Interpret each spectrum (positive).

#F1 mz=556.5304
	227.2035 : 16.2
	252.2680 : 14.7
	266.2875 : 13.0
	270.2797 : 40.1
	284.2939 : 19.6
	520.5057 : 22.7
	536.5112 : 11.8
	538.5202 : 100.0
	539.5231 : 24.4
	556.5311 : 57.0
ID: Likely formula C34H69NO4 ([M+H]+, ion C34H70NO4+). RT = 499 s.
Peak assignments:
556.5311 C34H70NO4+ precursor
538.5202 C34H68NO3+ (loss of H2O)
284.2939 C18H38NO+
270.2797 C17H36NO+
252.2680 C17H34N+

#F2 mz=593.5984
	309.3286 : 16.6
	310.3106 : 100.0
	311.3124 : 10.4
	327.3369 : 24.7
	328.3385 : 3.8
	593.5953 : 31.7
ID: Likely formula C38H76N2O2 ([M+H]+, ion C38H77N2O2+). RT = 710 s.
Chance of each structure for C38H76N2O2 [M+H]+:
CCCCCCCCCCCCCCCCCC(=O)NCCNC(=O)CCCCCCCCCCCCCCCCC 58%
something else 42%
Peak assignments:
593.5953 C38H77N2O2+ precursor
327.3369 C20H43N2O+
310.3106 C20H40NO+
309.3286 C20H41N2+

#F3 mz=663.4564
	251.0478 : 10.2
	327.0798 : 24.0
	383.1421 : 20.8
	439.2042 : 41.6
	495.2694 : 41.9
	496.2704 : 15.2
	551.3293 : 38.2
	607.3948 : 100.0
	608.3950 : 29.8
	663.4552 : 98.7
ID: Level 2: Tris(2,4-di-tert-butylphenyl)phosphate | C42H63O4P | [M+H]+ | CC(C)(C)c1ccc(OP(=O)(Oc2ccc(C(C)(C)C)cc2C(C)(C)C)Oc2ccc(C(C)(C)C)cc2C(C)(C)C)c(C(C)(C)C)c1. RT = 563 s.
Peak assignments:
663.4552 C42H64O4P+ precursor
607.3948 C38H56O4P+ (loss of C4H8)
551.3293 C34H48O4P+ (loss of C8H16)
495.2694 C30H40O4P+ (loss of C12H24)
439.2042 C26H32O4P+
383.1421 C22H24O4P+

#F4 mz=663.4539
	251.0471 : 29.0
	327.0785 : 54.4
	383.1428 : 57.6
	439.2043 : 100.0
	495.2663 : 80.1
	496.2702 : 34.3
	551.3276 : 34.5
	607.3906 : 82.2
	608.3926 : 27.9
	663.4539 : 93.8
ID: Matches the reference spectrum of Tris(2,4-di-tert-butylphenyl)phosphate. Formula C42H63O4P, ion [M+H]+, structure CC(C)(C)c1ccc(OP(=O)(Oc2ccc(C(C)(C)C)cc2C(C)(C)C)Oc2ccc(C(C)(C)C)cc2C(C)(C)C)c(C(C)(C)C)c1. RT = 562 s.
Peak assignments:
663.4539 C42H64O4P+ precursor
607.3906 C38H56O4P+ (loss of C4H8)
551.3276 C34H48O4P+ (loss of C8H16)
495.2663 C30H40O4P+ (loss of C12H24)
439.2043 C26H32O4P+
383.1428 C22H24O4P+
327.0785 C18H16O4P+

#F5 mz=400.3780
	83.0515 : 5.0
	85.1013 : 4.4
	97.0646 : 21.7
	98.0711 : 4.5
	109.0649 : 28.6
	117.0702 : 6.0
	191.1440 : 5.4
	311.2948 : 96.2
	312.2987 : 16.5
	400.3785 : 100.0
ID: Composition C24H50NO3+; not identified further. RT = 541 s.
Peak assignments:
400.3785 C24H50NO3+ precursor
311.2948 C20H39O2+ (loss of C4H11NO)
191.1440 C13H19O+
117.0702 C9H9+
109.0649 C7H9O+
97.0646 C6H9O+
85.1013 C6H13+

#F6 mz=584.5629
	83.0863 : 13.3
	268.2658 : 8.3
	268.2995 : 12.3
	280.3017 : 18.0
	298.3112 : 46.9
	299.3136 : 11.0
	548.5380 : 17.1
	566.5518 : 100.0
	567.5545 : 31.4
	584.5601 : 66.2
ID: Likely formula C36H73NO4 ([M+H]+, ion C36H74NO4+). RT = 536 s.
Peak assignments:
584.5601 C36H74NO4+ precursor
566.5518 C36H72NO3+ (loss of H2O)
298.3112 C19H40NO+
280.3017 C19H38N+
268.2995 C18H38N+
268.2658 C17H34NO+
83.0863 C6H11+

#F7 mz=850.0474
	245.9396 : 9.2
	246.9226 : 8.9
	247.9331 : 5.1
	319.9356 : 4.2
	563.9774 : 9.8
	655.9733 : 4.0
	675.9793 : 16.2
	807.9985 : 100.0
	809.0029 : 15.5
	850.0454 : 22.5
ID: Not annotated. RT = 646 s

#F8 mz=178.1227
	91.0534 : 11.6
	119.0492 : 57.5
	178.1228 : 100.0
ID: Composition C11H16NO+; not identified further. RT = 607 s.
Peak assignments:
178.1228 C11H16NO+ precursor
119.0492 C8H7O+ (loss of C3H9N)

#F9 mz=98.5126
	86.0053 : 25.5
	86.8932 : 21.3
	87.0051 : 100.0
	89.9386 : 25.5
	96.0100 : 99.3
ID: No confident match or formula. RT = 683 s

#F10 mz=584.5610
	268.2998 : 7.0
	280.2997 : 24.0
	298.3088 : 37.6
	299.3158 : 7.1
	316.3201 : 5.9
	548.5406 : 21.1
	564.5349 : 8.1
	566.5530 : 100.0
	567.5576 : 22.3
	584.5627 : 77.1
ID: Likely formula C36H73NO4 ([M+H]+, ion C36H74NO4+). RT = 535 s.
Peak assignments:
584.5627 C36H74NO4+ precursor
566.5530 C36H72NO3+ (loss of H2O)
548.5406 C36H70NO2+ (loss of 2 H2O)
316.3201 C19H42NO2+
280.2997 C19H38N+
268.2998 C18H38N+

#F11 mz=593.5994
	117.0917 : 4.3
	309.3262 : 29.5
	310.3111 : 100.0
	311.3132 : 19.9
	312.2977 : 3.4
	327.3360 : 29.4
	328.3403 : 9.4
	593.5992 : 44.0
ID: Likely formula C38H76N2O2 ([M+H]+, ion C38H77N2O2+). RT = 708 s.
Chance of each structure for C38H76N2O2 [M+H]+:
CCCCCCCCCCCCCCCCCC(=O)NCCNC(=O)CCCCCCCCCCCCCCCCC 57%
something else 43%
Peak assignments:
593.5992 C38H77N2O2+ precursor
327.3360 C20H43N2O+
310.3111 C20H40NO+
309.3262 C20H41N2+
117.0917 C6H13O2+

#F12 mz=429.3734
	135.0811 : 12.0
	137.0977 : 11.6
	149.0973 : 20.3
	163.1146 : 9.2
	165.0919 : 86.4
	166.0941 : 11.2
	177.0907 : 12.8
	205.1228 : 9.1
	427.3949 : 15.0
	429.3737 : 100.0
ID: Composition C29H49O2+; not identified further. RT = 534 s.
Peak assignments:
429.3737 C29H49O2+ precursor
205.1228 C13H17O2+
177.0907 C11H13O2+
165.0919 C10H13O2+
149.0973 C10H13O+
135.0811 C9H11O+

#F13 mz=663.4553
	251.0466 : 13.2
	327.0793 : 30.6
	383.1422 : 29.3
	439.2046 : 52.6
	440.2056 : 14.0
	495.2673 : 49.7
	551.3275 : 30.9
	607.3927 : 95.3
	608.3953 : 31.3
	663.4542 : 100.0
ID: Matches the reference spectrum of Tris(2,4-di-tert-butylphenyl)phosphate. Formula C42H63O4P, ion [M+H]+, structure CC(C)(C)c1ccc(OP(=O)(Oc2ccc(C(C)(C)C)cc2C(C)(C)C)Oc2ccc(C(C)(C)C)cc2C(C)(C)C)c(C(C)(C)C)c1. RT = 558 s.
Peak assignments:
663.4542 C42H64O4P+ precursor
607.3927 C38H56O4P+ (loss of C4H8)
551.3275 C34H48O4P+ (loss of C8H16)
495.2673 C30H40O4P+ (loss of C12H24)
439.2046 C26H32O4P+
383.1422 C22H24O4P+
327.0793 C18H16O4P+

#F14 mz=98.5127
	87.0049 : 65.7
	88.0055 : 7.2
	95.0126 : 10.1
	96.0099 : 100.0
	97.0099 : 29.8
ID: No annotation. RT = 618 s

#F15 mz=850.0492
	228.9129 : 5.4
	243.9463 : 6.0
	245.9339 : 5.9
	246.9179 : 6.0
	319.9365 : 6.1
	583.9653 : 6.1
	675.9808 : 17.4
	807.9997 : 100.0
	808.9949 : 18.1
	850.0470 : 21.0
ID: Unassigned. RT = 648 s

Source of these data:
Organism or sample type: Homo sapiens
Mass spectrometer: maXis
Method: maXis QTOF LC-MS
Data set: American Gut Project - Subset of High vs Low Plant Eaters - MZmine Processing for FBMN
